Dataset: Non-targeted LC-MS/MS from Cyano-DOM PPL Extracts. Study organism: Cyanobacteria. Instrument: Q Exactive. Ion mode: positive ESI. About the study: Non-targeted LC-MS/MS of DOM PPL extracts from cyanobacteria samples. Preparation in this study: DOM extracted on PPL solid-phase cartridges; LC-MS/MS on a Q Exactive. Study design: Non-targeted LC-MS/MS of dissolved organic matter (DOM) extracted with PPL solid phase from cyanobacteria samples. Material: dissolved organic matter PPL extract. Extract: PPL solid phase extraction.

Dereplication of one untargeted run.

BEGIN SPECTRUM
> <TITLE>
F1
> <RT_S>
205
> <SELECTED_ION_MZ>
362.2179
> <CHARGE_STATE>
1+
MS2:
74.096;25.51
101.060;24.33 [C5H9O2+]
103.039;17.10 [C4H7O3+]
109.065;37.79 [C7H9O+]
121.101;15.28 [C9H13+]
123.081;22.69
125.060;16.61 [C7H9O2+]
169.086;100.00 [C9H13O3+]
183.102;13.95 [C10H15O3+]
187.096;22.44 [C9H15O4+]
END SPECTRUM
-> Ion formula C17H32NO7+; adduct and structure open.

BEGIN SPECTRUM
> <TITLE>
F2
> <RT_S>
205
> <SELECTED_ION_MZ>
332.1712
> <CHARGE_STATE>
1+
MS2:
74.096;65.58
109.065;35.18 [C7H9O+]
111.044;28.08 [C6H7O2+]
153.055;36.04 [C8H9O3+]
169.086;100.00 [C9H13O3+]
191.107;28.25 [C12H15O2+]
269.138;37.62 [C14H21O5+ loss of CH5NO2]
279.123;40.19 [C15H19O5+ loss of 2 H2O + NH3]
297.134;32.52 [C15H21O6+ loss of H2O + NH3]
315.144;48.71 [C15H23O7+ loss of NH3]
END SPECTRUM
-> Ion formula C15H26NO7+; adduct and structure open.

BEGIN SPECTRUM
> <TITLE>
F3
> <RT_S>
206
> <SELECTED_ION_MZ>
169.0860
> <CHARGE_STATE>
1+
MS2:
81.070;30.37 [C6H9+ loss of C3H4O3]
99.081;4.33 [C6H11O+ loss of C3H2O2]
109.065;100.00 [C7H9O+ loss of C2H4O2]
111.044;17.57 [C6H7O2+ loss of C3H6O]
123.080;41.02
127.075;8.44 [C7H11O2+ loss of C2H2O]
141.091;5.16 [C8H13O2+ loss of CO]
169.086;15.91 [C9H13O3+ precursor]
END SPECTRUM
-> Ion formula C9H13O3+; adduct and structure open.

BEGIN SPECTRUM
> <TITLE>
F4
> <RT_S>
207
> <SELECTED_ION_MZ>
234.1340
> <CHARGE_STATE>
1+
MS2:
97.065;25.44 [C6H9O+]
111.044;39.72 [C6H7O2+]
111.081;49.41 [C7H11O+]
125.096;42.04 [C8H13O+]
129.091;17.22 [C7H13O2+]
153.091;48.63 [C9H13O2+ loss of CH7NO3]
171.101;100.00 [C9H15O3+ loss of CH5NO2]
181.086;27.71 [C10H13O3+ loss of 2 H2O + NH3]
199.096;85.35 [C10H15O4+ loss of H2O + NH3]
217.107;33.30 [C10H17O5+ loss of NH3]
END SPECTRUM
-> Ion formula C10H20NO5+; adduct and structure open.

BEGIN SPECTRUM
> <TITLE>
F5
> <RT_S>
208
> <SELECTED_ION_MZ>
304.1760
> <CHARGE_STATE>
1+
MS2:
101.060;58.54 [C5H9O2+]
103.039;40.70 [C4H7O3+]
125.060;42.24 [C7H9O2+]
127.075;100.00 [C7H11O2+]
139.112;48.83 [C9H15O+]
167.107;40.48 [C10H15O2+]
169.086;60.40 [C9H13O3+]
185.117;98.44 [C10H17O3+]
251.128;42.31 [C14H19O4+ loss of 2 H2O + NH3]
287.149;40.45 [C14H23O6+ loss of NH3]
END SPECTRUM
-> Ion formula C14H26NO6+; adduct and structure open.

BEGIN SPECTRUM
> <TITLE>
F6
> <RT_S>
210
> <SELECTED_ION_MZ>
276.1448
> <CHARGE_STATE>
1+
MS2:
111.081;22.77 [C7H11O+]
115.076;53.12 [C6H11O2+]
123.044;17.37 [C7H7O2+]
139.075;100.00 [C8H11O2+]
155.070;42.24 [C8H11O3+]
163.075;24.33 [C10H11O2+]
173.081;28.78 [C8H13O4+]
201.076;84.81 [C9H13O5+ loss of C3H9NO]
241.107;71.24 [C12H17O5+ loss of H2O + NH3]
259.118;77.59 [C12H19O6+ loss of NH3]
END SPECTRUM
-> C12H22NO6+; most likely C12H18O6 as [M+NH4]+. No structure assigned.

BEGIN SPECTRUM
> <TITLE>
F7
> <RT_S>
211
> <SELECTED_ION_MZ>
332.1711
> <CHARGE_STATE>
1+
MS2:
109.065;19.48 [C7H9O+]
111.044;22.72 [C6H7O2+]
153.055;34.64 [C8H9O3+]
169.086;100.00 [C9H13O3+]
191.106;25.34 [C12H15O2+]
233.117;16.88 [C14H17O3+ loss of CH9NO4]
269.138;54.35 [C14H21O5+ loss of CH5NO2]
279.123;31.01 [C15H19O5+ loss of 2 H2O + NH3]
297.133;20.69 [C15H21O6+ loss of H2O + NH3]
315.144;31.57 [C15H23O7+ loss of NH3]
END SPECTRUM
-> C15H26NO7+; most likely C15H22O7 as [M+NH4]+. No structure assigned.

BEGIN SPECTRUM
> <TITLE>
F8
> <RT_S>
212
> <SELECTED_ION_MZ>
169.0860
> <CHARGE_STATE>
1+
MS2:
79.054;5.58 [C6H7+ loss of C3H6O3]
81.070;33.54 [C6H9+ loss of C3H4O3]
95.086;17.77
109.065;100.00 [C7H9O+ loss of C2H4O2]
111.044;22.36 [C6H7O2+ loss of C3H6O]
123.081;67.04
127.075;12.10 [C7H11O2+ loss of C2H2O]
141.091;5.89
151.075;13.81 [C9H11O2+ loss of H2O]
169.086;25.93 [C9H13O3+ precursor]
END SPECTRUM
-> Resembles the [M+H-H2O]+ spectrum of 3-hydroxy-4,6-nonadienoic acid (CCC=CC=CC(O)CC(=O)O, m/z 153.0910); the precursor differs by +O. That gives C9H13O3+. The link is tentative. Co-elutes with F7, which gives this ion as a fragment: possibly formed in the source.

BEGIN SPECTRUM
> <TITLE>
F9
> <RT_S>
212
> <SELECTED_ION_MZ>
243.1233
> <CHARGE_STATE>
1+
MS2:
95.086;23.88 [C7H11+]
97.065;100.00 [C6H9O+]
109.065;22.52 [C7H9O+]
115.076;52.20 [C6H11O2+]
123.081;52.44
125.060;26.54 [C7H9O2+]
137.096;29.69 [C9H13O+]
165.091;46.63 [C10H13O2+ loss of C2H6O3]
179.107;30.62 [C11H15O2+ loss of CH2O2 + H2O]
207.102;23.27 [C12H15O3+ loss of 2 H2O]
END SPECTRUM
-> Ion formula C12H19O5+; adduct and structure open.

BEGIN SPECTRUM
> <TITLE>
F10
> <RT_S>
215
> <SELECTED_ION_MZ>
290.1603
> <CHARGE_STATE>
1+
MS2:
101.060;22.02 [C5H9O2+]
109.065;15.97 [C7H9O+]
127.075;31.74 [C7H11O2+]
139.112;15.94 [C9H15O+]
167.107;21.91 [C10H15O2+]
169.086;100.00 [C9H13O3+]
185.117;17.14 [C10H17O3+]
227.128;37.55 [C12H19O4+ loss of CH5NO2]
255.123;24.63 [C13H19O5+ loss of H2O + NH3]
273.133;33.76 [C13H21O6+ loss of NH3]
END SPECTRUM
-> C13H24NO6+; most likely C13H20O6 as [M+NH4]+. No structure assigned.
Structure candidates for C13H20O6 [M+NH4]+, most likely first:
  0.05 6,8-dioxotridecanedioic acid, O=C(O)CCCCC(=O)CC(=O)CCCCC(=O)O
  0.03 CCC1CC(=O)OC(C)CC(=O)OC(C)CC(=O)O1
  0.03 CC(C)(CC(=O)CC(=O)CC(C)(C)C(=O)O)C(=O)O (in silico)
  0.89 none of these

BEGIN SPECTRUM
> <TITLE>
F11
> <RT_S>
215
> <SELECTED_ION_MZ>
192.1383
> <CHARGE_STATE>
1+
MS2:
58.065;14.05 [C3H8N+]
105.070;10.14 [C8H9+ loss of C4H9NO]
133.065;52.21 [C9H9O+ loss of C3H9N]
150.091;4.16 [C9H12NO+ loss of C3H6]
192.138;100.00 [C12H18NO+ precursor]
END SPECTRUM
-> Ion formula C12H18NO+; adduct and structure open.
Structure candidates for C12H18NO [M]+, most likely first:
  0.30 (4-acetylphenyl)methyl-trimethylazanium, CC(=O)c1ccc(C[N+](C)(C)C)cc1
  0.70 none of these

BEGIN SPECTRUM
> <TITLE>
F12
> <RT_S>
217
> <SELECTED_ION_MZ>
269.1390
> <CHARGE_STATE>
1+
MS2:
121.065;56.66 [C8H9O+]
123.081;47.44
139.112;43.76 [C9H15O+]
173.096;42.49 [C12H13O+ loss of C2H8O4]
175.075;48.18 [C11H11O2+ loss of C3H10O3]
191.106;27.38 [C12H15O2+ loss of C2H6O3]
205.122;26.98 [C13H17O2+ loss of CH2O2 + H2O]
215.107;33.64 [C14H15O2+ loss of 3 H2O]
233.117;100.00 [C14H17O3+ loss of 2 H2O]
251.127;35.36 [C14H19O4+ loss of H2O]
END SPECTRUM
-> Ion formula C14H21O5+; adduct and structure open. May be an in-source fragment.

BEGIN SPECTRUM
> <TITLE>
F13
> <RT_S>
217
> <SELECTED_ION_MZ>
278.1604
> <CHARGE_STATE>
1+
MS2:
57.034;10.71 [C3H5O+]
69.070;9.57 [C5H9+]
97.065;70.95 [C6H9O+]
101.060;13.02 [C5H9O2+]
109.065;7.80 [C7H9O+]
115.076;100.00 [C6H11O2+]
125.060;24.40 [C7H9O2+]
143.070;9.53 [C7H11O3+]
165.091;8.40 [C10H13O2+]
169.086;7.70 [C9H13O3+]
END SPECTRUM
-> C12H24NO6+; most likely C12H20O6 as [M+NH4]+. No structure assigned.

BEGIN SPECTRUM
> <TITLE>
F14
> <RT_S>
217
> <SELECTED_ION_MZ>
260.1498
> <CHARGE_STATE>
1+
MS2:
97.065;43.09 [C6H9O+]
99.044;48.07 [C5H7O2+]
137.096;30.40 [C9H13O+]
167.070;45.58 [C9H11O3+ loss of C3H11NO2]
179.106;70.17 [C11H15O2+ loss of CH7NO3]
185.081;30.08 [C9H13O4+ loss of C3H9NO]
197.117;41.26 [C11H17O3+ loss of CH5NO2]
207.102;64.99 [C12H15O3+ loss of 2 H2O + NH3]
225.112;100.00 [C12H17O4+ loss of H2O + NH3]
243.123;46.73 [C12H19O5+ loss of NH3]
END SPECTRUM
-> C12H22NO5+; most likely C12H18O5 as [M+NH4]+. No structure assigned.

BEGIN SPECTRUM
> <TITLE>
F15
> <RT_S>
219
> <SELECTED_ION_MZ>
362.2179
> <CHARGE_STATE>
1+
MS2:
101.060;27.22 [C5H9O2+]
103.039;16.46 [C4H7O3+]
109.065;33.15 [C7H9O+]
121.101;13.26 [C9H13+]
123.080;21.42
125.060;10.65 [C7H9O2+]
169.086;100.00 [C9H13O3+]
183.101;23.13 [C10H15O3+]
187.096;10.21 [C9H15O4+]
225.149;13.96 [C13H21O3+]
END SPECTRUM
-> Ion formula C17H32NO7+; adduct and structure open.

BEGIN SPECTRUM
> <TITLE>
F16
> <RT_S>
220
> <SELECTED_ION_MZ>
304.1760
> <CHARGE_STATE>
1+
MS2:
109.065;40.43 [C7H9O+]
113.060;47.56 [C6H9O2+]
123.081;40.26
125.060;48.32 [C7H9O2+]
127.075;58.89 [C7H11O2+]
141.055;49.37 [C7H9O3+]
169.086;65.43 [C9H13O3+]
251.128;100.00 [C14H19O4+ loss of 2 H2O + NH3]
269.139;73.78 [C14H21O5+ loss of H2O + NH3]
287.149;43.46 [C14H23O6+ loss of NH3]
END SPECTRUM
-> Ion formula C14H26NO6+; adduct and structure open.

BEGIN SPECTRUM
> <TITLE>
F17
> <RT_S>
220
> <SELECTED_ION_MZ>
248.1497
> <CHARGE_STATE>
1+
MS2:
111.044;50.15 [C6H7O2+]
111.081;16.26 [C7H11O+]
125.096;45.73 [C8H13O+]
167.107;64.89 [C10H15O2+ loss of CH7NO3]
171.065;81.40 [C8H11O4+ loss of C3H11NO]
177.091;25.44 [C11H13O2+ loss of H9NO3]
185.117;100.00 [C10H17O3+ loss of CH5NO2]
195.101;19.18 [C11H15O3+ loss of 2 H2O + NH3]
213.112;50.59 [C11H17O4+ loss of H2O + NH3]
231.123;19.76 [C11H19O5+ loss of NH3]
END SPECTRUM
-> C11H22NO5+; most likely C11H18O5 as [M+NH4]+. No structure assigned.

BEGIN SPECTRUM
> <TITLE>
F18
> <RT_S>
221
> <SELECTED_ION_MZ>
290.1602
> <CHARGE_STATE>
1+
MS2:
101.060;21.89 [C5H9O2+]
111.044;17.88 [C6H7O2+]
127.075;34.67 [C7H11O2+]
167.107;26.32 [C10H15O2+]
169.086;100.00 [C9H13O3+]
209.117;20.40 [C12H17O3+ loss of CH7NO3]
227.128;41.21 [C12H19O4+ loss of CH5NO2]
237.112;24.17 [C13H17O4+ loss of 2 H2O + NH3]
255.123;26.90 [C13H19O5+ loss of H2O + NH3]
273.133;25.66 [C13H21O6+ loss of NH3]
END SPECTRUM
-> C13H24NO6+; most likely C13H20O6 as [M+NH4]+. No structure assigned.

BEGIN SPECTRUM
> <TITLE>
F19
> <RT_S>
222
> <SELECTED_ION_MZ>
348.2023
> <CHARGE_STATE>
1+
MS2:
74.096;27.15
97.065;11.68 [C6H9O+]
101.060;12.57 [C5H9O2+]
109.065;27.44 [C7H9O+]
111.044;7.73 [C6H7O2+]
123.080;15.33
165.091;7.50 [C10H13O2+]
169.086;100.00 [C9H13O3+]
313.128;7.75
313.165;10.34 [C16H25O6+ loss of H2O + NH3]
END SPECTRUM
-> Ion formula C16H30NO7+; adduct and structure open.

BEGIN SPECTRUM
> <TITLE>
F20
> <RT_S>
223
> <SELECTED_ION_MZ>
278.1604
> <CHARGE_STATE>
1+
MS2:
69.070;10.03 [C5H9+]
97.065;91.80 [C6H9O+]
101.060;14.67 [C5H9O2+]
115.075;100.00 [C6H11O2+]
123.080;6.84
125.060;42.24 [C7H9O2+]
143.070;16.30 [C7H11O3+]
169.086;7.06 [C9H13O3+]
181.122;6.20 [C11H17O2+ loss of CH7NO4]
215.128;11.17 [C11H19O4+ loss of CH5NO2]
END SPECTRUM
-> C12H24NO6+; most likely C12H20O6 as [M+NH4]+. No structure assigned.
